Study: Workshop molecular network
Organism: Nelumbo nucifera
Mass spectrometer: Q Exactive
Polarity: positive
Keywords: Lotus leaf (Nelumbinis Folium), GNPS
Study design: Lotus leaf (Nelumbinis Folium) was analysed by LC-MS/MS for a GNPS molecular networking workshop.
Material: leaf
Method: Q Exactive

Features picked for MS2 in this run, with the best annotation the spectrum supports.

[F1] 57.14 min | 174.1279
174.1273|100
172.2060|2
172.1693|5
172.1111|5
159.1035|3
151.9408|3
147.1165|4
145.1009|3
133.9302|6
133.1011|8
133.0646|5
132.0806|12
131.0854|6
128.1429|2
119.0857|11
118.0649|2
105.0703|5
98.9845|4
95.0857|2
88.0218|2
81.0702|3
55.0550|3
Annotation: Ion formula C12H16N+; adduct and structure open. (p = 0.99).
Assigned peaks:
m/z 55.0550 C4H7+
m/z 81.0702 C6H9+
m/z 95.0857 C7H11+
m/z 105.0703 C8H9+
m/z 118.0649 C8H8N+
m/z 119.0857 C9H11+
m/z 131.0854 C10H11+
m/z 132.0806 C9H10N+
m/z 133.1011 C10H13+
m/z 145.1009 C11H13+
m/z 147.1165 C11H15+
m/z 159.1035 C11H13N+•
m/z 174.1273 precursor

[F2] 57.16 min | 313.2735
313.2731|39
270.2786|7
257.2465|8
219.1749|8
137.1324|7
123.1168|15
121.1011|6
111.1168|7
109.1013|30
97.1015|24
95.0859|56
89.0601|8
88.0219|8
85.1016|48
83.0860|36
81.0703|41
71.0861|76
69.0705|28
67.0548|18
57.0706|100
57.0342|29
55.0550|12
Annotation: Lipid MG 16:0 (C19H38O4, [M+H-H2O]+); chains and positions are not fixed. (p = 0.90).
Assigned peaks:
m/z 55.0550 C4H7+
m/z 57.0342 C3H5O+
m/z 57.0706 C4H9+
m/z 67.0548 C5H7+
m/z 69.0705 C5H9+
m/z 71.0861 C5H11+
m/z 81.0703 C6H9+
m/z 83.0860 C6H11+
m/z 85.1016 C6H13+
m/z 95.0859 C7H11+
m/z 97.1015 C7H13+
m/z 109.1013 C8H13+
m/z 111.1168 C8H15+
m/z 121.1011 C9H13+
m/z 123.1168 C9H15+
m/z 137.1324 C10H17+
m/z 313.2731 precursor

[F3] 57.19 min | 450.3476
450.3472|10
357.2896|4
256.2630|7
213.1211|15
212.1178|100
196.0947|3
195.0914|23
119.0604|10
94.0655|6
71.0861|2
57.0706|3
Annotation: Likely formula C29H43N3O ([M+H]+, ion C29H44N3O+). (p = 0.93).
Structure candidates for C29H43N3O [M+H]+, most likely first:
CCCCCCCCCCCCCCCC(=O)NC(=Nc1ccccc1)Nc1ccccc1 (in silico) (22%)
none of these (78%)
Assigned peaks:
m/z 94.0655 C6H8N+
m/z 119.0604 C7H7N2+
m/z 195.0914 C13H11N2+
m/z 212.1178 C13H14N3+
m/z 256.2630 C16H34NO+
m/z 357.2896 C23H37N2O+
m/z 450.3472 precursor

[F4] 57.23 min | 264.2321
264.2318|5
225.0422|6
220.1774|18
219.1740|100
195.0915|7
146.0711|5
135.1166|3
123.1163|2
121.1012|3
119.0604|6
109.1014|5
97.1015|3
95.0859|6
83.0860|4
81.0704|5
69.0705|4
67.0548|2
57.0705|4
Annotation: Ion formula C17H30NO+; adduct and structure open. Class: Benzene and substituted derivatives. (p = 0.92).
Assigned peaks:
m/z 81.0704 C6H9+
m/z 95.0859 C7H11+
m/z 109.1014 C8H13+
m/z 219.1740 C15H23O+
m/z 264.2318 precursor

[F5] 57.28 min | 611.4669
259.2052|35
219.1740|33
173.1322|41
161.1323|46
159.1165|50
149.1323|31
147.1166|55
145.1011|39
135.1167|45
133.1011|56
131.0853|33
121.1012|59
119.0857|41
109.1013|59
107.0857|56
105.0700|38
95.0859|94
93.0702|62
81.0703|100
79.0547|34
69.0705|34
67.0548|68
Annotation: Ion formula C39H63O5+; adduct and structure open. (p = 0.99).
Assigned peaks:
m/z 67.0548 C5H7+
m/z 69.0705 C5H9+
m/z 79.0547 C6H7+
m/z 81.0703 C6H9+
m/z 93.0702 C7H9+
m/z 95.0859 C7H11+
m/z 105.0700 C8H9+
m/z 107.0857 C8H11+
m/z 109.1013 C8H13+
m/z 119.0857 C9H11+
m/z 121.1012 C9H13+
m/z 131.0853 C10H11+
m/z 133.1011 C10H13+
m/z 135.1167 C10H15+
m/z 145.1011 C11H13+
m/z 147.1166 C11H15+
m/z 149.1323 C11H17+
m/z 159.1165 C12H15+
m/z 161.1323 C12H17+
m/z 173.1322 C13H17+
m/z 219.1740 C15H23O+
m/z 259.2052 C18H27O+

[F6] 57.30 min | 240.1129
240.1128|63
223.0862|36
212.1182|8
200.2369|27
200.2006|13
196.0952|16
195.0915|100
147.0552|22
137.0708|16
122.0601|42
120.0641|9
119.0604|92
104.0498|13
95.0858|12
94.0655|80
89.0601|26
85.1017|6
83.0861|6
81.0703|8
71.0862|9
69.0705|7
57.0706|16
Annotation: Ion formula C14H14N3O+; adduct and structure open. (p = 0.99).
Assigned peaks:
m/z 57.0706 C4H9+
m/z 69.0705 C5H9+
m/z 81.0703 C6H9+
m/z 94.0655 C6H8N+
m/z 104.0498 C7H6N+
m/z 119.0604 C7H7N2+
m/z 122.0601 C7H8NO+
m/z 137.0708 C7H9N2O+
m/z 147.0552 C8H7N2O+
m/z 195.0915 C13H11N2+
m/z 212.1182 C13H14N3+
m/z 223.0862 C14H11N2O+
m/z 240.1128 precursor

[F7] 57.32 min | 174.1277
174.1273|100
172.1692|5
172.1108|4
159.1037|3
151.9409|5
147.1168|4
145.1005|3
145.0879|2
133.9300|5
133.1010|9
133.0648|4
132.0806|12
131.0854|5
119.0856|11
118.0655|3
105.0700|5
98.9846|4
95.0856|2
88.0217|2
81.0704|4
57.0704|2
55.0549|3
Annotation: Ion formula C12H16N+; adduct and structure open. (p = 0.99).
Assigned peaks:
m/z 55.0549 C4H7+
m/z 57.0704 C4H9+
m/z 81.0704 C6H9+
m/z 95.0856 C7H11+
m/z 105.0700 C8H9+
m/z 118.0655 C8H8N+
m/z 119.0856 C9H11+
m/z 131.0854 C10H11+
m/z 132.0806 C9H10N+
m/z 133.1010 C10H13+
m/z 145.0879 C10H11N+•
m/z 145.1005 C11H13+
m/z 147.1168 C11H15+
m/z 159.1037 C11H13N+•
m/z 174.1273 precursor

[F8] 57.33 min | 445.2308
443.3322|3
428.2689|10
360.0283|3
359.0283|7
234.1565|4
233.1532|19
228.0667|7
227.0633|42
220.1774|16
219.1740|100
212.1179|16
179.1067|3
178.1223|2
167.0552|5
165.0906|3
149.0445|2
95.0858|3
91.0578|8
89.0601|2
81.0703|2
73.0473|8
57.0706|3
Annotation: Unknown.

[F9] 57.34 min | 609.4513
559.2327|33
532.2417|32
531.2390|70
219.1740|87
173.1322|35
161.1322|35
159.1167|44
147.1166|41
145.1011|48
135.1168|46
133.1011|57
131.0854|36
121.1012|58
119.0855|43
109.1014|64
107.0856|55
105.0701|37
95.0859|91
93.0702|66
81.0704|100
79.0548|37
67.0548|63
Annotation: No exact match. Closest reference: DG 36:6 ([M+H]+ 613.4827), shifted by -4.0313 (-H4). Likely C39H60O5, observed as [M+H]+. Probably four fewer hydrogens (two more double bonds or rings); the site is not known. The scaffold is a hypothesis.
Assigned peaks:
m/z 67.0548 C5H7+
m/z 79.0548 C6H7+
m/z 81.0704 C6H9+
m/z 93.0702 C7H9+
m/z 95.0859 C7H11+
m/z 105.0701 C8H9+
m/z 107.0856 C8H11+
m/z 109.1014 C8H13+
m/z 119.0855 C9H11+
m/z 121.1012 C9H13+
m/z 131.0854 C10H11+
m/z 133.1011 C10H13+
m/z 135.1168 C10H15+
m/z 145.1011 C11H13+
m/z 147.1166 C11H15+
m/z 159.1167 C12H15+
m/z 161.1322 C12H17+
m/z 173.1322 C13H17+

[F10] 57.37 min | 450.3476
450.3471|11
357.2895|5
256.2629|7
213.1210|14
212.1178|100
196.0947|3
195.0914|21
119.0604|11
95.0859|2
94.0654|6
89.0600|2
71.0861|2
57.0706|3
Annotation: Likely formula C29H43N3O ([M+H]+, ion C29H44N3O+). (p = 0.93).
Structure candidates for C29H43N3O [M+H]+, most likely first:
CCCCCCCCCCCCCCCC(=O)NC(=Nc1ccccc1)Nc1ccccc1 (in silico) (22%)
none of these (78%)
Assigned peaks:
m/z 94.0654 C6H8N+
m/z 119.0604 C7H7N2+
m/z 195.0914 C13H11N2+
m/z 212.1178 C13H14N3+
m/z 256.2629 C16H34NO+
m/z 357.2895 C23H37N2O+
m/z 450.3471 precursor

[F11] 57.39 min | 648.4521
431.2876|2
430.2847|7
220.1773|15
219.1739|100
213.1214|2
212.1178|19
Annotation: Unassigned.

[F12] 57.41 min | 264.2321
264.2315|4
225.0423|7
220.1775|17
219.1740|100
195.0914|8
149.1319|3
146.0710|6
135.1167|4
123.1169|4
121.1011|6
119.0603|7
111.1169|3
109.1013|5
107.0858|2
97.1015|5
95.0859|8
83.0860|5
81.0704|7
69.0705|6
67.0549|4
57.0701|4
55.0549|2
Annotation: Ion formula C17H30NO+; adduct and structure open. (p = 0.92).
Assigned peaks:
m/z 69.0705 C5H9+
m/z 81.0704 C6H9+
m/z 83.0860 C6H11+
m/z 95.0859 C7H11+
m/z 97.1015 C7H13+
m/z 109.1013 C8H13+
m/z 121.1011 C9H13+
m/z 135.1167 C10H15+
m/z 219.1740 C15H23O+
m/z 264.2315 precursor

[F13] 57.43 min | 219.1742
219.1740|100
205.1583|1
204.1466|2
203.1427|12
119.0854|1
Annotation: Ion formula C15H23O+; adduct and structure open. May be an in-source fragment. (p = 0.99).
Assigned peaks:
m/z 119.0854 C9H11+
m/z 203.1427 C14H19O+
m/z 205.1583 C14H21O+
m/z 219.1740 precursor

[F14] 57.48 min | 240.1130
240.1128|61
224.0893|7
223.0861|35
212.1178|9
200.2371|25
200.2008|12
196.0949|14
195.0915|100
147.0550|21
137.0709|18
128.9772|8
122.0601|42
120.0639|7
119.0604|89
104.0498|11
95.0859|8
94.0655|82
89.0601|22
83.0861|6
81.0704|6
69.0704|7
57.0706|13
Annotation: Likely formula C14H13N3O ([M+H]+, ion C14H14N3O+). (p = 0.94).
Assigned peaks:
m/z 57.0706 C4H9+
m/z 69.0704 C5H9+
m/z 81.0704 C6H9+
m/z 94.0655 C6H8N+
m/z 104.0498 C7H6N+
m/z 119.0604 C7H7N2+
m/z 122.0601 C7H8NO+
m/z 137.0709 C7H9N2O+
m/z 147.0550 C8H7N2O+
m/z 195.0915 C13H11N2+
m/z 212.1178 C13H14N3+
m/z 223.0861 C14H11N2O+
m/z 240.1128 precursor

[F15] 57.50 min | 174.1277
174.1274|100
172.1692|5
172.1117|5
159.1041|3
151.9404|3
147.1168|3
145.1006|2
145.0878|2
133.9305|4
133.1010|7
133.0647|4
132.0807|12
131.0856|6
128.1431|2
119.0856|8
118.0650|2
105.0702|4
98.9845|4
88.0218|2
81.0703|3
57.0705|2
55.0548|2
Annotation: Ion formula C12H16N+; adduct and structure open. (p = 0.99).
Assigned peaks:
m/z 55.0548 C4H7+
m/z 57.0705 C4H9+
m/z 81.0703 C6H9+
m/z 105.0702 C8H9+
m/z 118.0650 C8H8N+
m/z 119.0856 C9H11+
m/z 131.0856 C10H11+
m/z 132.0807 C9H10N+
m/z 133.1010 C10H13+
m/z 145.0878 C10H11N+•
m/z 145.1006 C11H13+
m/z 147.1168 C11H15+
m/z 159.1041 C11H13N+•
m/z 174.1274 precursor

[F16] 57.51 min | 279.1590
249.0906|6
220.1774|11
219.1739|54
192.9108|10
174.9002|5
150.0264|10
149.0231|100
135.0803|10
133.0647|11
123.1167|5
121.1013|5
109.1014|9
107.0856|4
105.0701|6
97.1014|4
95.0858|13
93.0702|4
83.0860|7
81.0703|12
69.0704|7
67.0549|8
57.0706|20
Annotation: Likely formula C16H22O4 ([M+H]+, ion C16H23O4+). Class: Benzene and substituted derivatives. (p = 0.97).
Structure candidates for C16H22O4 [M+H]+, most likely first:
Dibutyl phthalate, CCCCOC(=O)c1ccccc1C(=O)OCCCC (18%)
Diisobutyl phthalate, CC(C)COC(=O)c1ccccc1C(=O)OCC(C)C (6%)
MEHP, CCCCC(CC)COC(=O)c1ccccc1C(=O)O (3%)
none of these (73%)
Assigned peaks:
m/z 57.0706 C4H9+
m/z 67.0549 C5H7+
m/z 69.0704 C5H9+
m/z 81.0703 C6H9+
m/z 83.0860 C6H11+
m/z 93.0702 C7H9+
m/z 95.0858 C7H11+
m/z 97.1014 C7H13+
m/z 105.0701 C8H9+
m/z 107.0856 C8H11+
m/z 109.1014 C8H13+
m/z 121.1013 C9H13+
m/z 123.1167 C9H15+
m/z 133.0647 C9H9O+
m/z 135.0803 C9H11O+
m/z 149.0231 C8H5O3+

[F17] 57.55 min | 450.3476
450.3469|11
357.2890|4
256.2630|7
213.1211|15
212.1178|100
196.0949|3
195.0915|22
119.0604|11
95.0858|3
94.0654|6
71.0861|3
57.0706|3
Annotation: Likely formula C29H43N3O ([M+H]+, ion C29H44N3O+). (p = 0.93).
Structure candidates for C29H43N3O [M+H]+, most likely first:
CCCCCCCCCCCCCCCC(=O)NC(=Nc1ccccc1)Nc1ccccc1 (in silico) (22%)
none of these (78%)
Assigned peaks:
m/z 94.0654 C6H8N+
m/z 119.0604 C7H7N2+
m/z 195.0915 C13H11N2+
m/z 212.1178 C13H14N3+
m/z 256.2630 C16H34NO+
m/z 450.3469 precursor

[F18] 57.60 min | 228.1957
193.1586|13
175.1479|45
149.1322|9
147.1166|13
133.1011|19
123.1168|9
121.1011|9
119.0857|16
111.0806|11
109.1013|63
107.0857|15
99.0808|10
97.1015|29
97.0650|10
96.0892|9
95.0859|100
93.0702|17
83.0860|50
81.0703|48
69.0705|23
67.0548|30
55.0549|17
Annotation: Ion formula C13H26NO2+; adduct and structure open. (p = 1.00).
Assigned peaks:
m/z 55.0549 C4H7+
m/z 67.0548 C5H7+
m/z 69.0705 C5H9+
m/z 81.0703 C6H9+
m/z 83.0860 C6H11+
m/z 93.0702 C7H9+
m/z 95.0859 C7H11+
m/z 97.0650 C6H9O+
m/z 97.1015 C7H13+
m/z 99.0808 C6H11O+
m/z 107.0857 C8H11+
m/z 109.1013 C8H13+
m/z 111.0806 C7H11O+
m/z 119.0857 C9H11+
m/z 121.1011 C9H13+
m/z 123.1168 C9H15+
m/z 133.1011 C10H13+
m/z 147.1166 C11H15+
m/z 149.1322 C11H17+
m/z 175.1479 C13H19+
m/z 193.1586 C13H21O+

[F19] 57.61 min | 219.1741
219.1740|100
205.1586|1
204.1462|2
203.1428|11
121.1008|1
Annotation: Ion formula C15H23O+; adduct and structure open. May be an in-source fragment. (p = 0.99).
Assigned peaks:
m/z 121.1008 C9H13+
m/z 203.1428 C14H19O+
m/z 205.1586 C14H21O+
m/z 219.1740 precursor

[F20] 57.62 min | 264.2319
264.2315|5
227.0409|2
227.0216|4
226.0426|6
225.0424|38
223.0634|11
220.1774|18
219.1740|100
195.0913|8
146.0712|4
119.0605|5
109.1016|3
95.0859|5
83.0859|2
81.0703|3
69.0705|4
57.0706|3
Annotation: Ion formula C17H30NO+; adduct and structure open. (p = 0.92).
Assigned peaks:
m/z 95.0859 C7H11+
m/z 219.1740 C15H23O+
m/z 264.2315 precursor

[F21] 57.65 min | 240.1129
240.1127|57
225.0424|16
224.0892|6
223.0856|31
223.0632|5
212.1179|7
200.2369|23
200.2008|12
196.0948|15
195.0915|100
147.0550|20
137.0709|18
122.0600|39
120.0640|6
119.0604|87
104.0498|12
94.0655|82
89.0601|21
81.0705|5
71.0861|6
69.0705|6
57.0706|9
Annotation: Likely formula C14H13N3O ([M+H]+, ion C14H14N3O+). (p = 0.93).
Assigned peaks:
m/z 57.0706 C4H9+
m/z 69.0705 C5H9+
m/z 81.0705 C6H9+
m/z 94.0655 C6H8N+
m/z 104.0498 C7H6N+
m/z 119.0604 C7H7N2+
m/z 122.0600 C7H8NO+
m/z 137.0709 C7H9N2O+
m/z 147.0550 C8H7N2O+
m/z 195.0915 C13H11N2+
m/z 212.1179 C13H14N3+
m/z 240.1127 precursor

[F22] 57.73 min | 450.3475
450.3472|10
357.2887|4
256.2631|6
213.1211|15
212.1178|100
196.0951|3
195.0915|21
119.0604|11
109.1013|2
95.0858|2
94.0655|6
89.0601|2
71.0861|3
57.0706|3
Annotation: Likely formula C29H43N3O ([M+H]+, ion C29H44N3O+). (p = 0.93).
Structure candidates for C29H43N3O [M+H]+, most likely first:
CCCCCCCCCCCCCCCC(=O)NC(=Nc1ccccc1)Nc1ccccc1 (in silico) (22%)
none of these (78%)
Assigned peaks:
m/z 94.0655 C6H8N+
m/z 119.0604 C7H7N2+
m/z 195.0915 C13H11N2+
m/z 212.1178 C13H14N3+
m/z 256.2631 C16H34NO+
m/z 450.3472 precursor

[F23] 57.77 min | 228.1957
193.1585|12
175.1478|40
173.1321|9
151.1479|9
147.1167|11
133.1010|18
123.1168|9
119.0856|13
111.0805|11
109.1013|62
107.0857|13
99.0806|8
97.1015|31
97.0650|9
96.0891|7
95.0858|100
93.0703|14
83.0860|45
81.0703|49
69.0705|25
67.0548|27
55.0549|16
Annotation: Ion formula C13H26NO2+; adduct and structure open. Class: Fatty Acyls. (p = 1.00).
Assigned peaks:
m/z 55.0549 C4H7+
m/z 67.0548 C5H7+
m/z 69.0705 C5H9+
m/z 81.0703 C6H9+
m/z 83.0860 C6H11+
m/z 93.0703 C7H9+
m/z 95.0858 C7H11+
m/z 97.0650 C6H9O+
m/z 97.1015 C7H13+
m/z 99.0806 C6H11O+
m/z 107.0857 C8H11+
m/z 109.1013 C8H13+
m/z 111.0805 C7H11O+
m/z 119.0856 C9H11+
m/z 123.1168 C9H15+
m/z 133.1010 C10H13+
m/z 147.1167 C11H15+
m/z 151.1479 C11H19+
m/z 175.1478 C13H19+
m/z 193.1585 C13H21O+

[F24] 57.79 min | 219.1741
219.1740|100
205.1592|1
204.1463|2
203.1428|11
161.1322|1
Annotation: Ion formula C15H23O+; adduct and structure open. May be an in-source fragment. (p = 0.99).
Assigned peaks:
m/z 161.1322 C12H17+
m/z 203.1428 C14H19O+
m/z 205.1592 C14H21O+
m/z 219.1740 precursor

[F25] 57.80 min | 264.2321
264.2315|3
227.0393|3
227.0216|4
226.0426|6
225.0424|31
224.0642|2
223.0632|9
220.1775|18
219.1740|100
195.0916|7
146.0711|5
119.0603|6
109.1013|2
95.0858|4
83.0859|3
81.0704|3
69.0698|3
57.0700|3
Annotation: Ion formula C17H30NO+; adduct and structure open. (p = 0.92).
Assigned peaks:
m/z 219.1740 C15H23O+
m/z 264.2315 precursor
